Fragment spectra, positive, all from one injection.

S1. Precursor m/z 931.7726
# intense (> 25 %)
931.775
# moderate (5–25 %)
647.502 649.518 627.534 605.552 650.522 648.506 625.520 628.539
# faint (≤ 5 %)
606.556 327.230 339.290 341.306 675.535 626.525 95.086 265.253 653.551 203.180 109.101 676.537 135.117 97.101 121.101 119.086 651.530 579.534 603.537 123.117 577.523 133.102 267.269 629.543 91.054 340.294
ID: Best ion formula, uncertain: C59H104NaO6+. Retention 28.1 min.
Fragment ions: 931.775 C59H104NaO6+ (precursor); 675.535 C43H72NaO4+; 651.530 C41H72NaO4+; 647.502 C41H68NaO4+; 603.537 C39H71O4+; 341.306 C21H41O3+; 339.290 C21H39O3+; 265.253 C18H33O+; 203.180 C15H23+; 135.117 C10H15+; 121.101 C9H13+; 119.086 C9H11+; 109.101 C8H13+; 97.101 C7H13+; 95.086 C7H11+

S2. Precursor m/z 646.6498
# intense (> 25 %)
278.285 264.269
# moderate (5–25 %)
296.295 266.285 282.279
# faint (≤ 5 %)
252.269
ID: [M+H-H2O]+ of Cer 43:1;O2, C43H85NO3 (rule-based lipid annotation). Retention 25.6 min.
Fragment ions: 296.295 C19H38NO+; 282.279 C18H36NO+; 278.285 C19H36N+; 266.285 C18H36N+; 264.269 C18H34N+; 252.269 C17H34N+

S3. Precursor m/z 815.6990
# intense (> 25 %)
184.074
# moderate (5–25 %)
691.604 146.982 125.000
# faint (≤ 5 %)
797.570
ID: [M+H]+ of SM 42:1;O2, C47H95N2O6P. Estimated probability 0.96. Retention 24.0 min.
Fragment ions: 691.604 C40H84O6P+; 184.074 C5H15NO4P+; 125.000 C2H6O4P+

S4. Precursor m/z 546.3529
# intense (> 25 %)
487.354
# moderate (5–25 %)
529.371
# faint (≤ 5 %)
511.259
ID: Ion formula C26H54NNaO7P+; adduct and structure open. Class: Glycerophospholipids. Estimated probability 0.93. Retention 9.3 min.
Fragment ions: 487.354 C25H53NaO5P+

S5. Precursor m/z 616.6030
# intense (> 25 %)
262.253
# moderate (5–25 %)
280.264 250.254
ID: Ion formula C41H78NO2+; adduct and structure open. Class: Fatty Acyls. Estimated probability 0.99. Retention 24.2 min.
Fragment ions: 280.264 C18H34NO+; 262.253 C18H32N+; 250.254 C17H32N+

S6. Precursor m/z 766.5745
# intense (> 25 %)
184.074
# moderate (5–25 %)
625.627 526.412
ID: Lipid: PC O-36:5 (C44H80NO7P, [M+H]+). Retention 19.6 min.
Fragment ions: 184.074 C5H15NO4P+

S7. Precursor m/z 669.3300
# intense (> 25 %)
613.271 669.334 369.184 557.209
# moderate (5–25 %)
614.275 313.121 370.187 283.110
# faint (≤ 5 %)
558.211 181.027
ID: Formula only (level 4): ion C36H42FN8O4+; adduct uncertain. Retention 8.2 min.
Fragment ions: 669.334 C36H42FN8O4+ (precursor); 613.271 C32H34FN8O4+; 557.209 C28H26FN8O4+

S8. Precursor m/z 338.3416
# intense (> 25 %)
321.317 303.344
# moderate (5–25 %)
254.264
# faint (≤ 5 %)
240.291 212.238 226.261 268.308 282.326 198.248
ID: Ion formula C22H44NO+; adduct and structure open. Estimated probability 0.91. Retention 13.9 min.
Fragment ions: 321.317 C22H41O+; 212.238 C14H30N+

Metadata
Organism or sample type: Homo sapiens
Acquired on: LTQ Velos ETD
Study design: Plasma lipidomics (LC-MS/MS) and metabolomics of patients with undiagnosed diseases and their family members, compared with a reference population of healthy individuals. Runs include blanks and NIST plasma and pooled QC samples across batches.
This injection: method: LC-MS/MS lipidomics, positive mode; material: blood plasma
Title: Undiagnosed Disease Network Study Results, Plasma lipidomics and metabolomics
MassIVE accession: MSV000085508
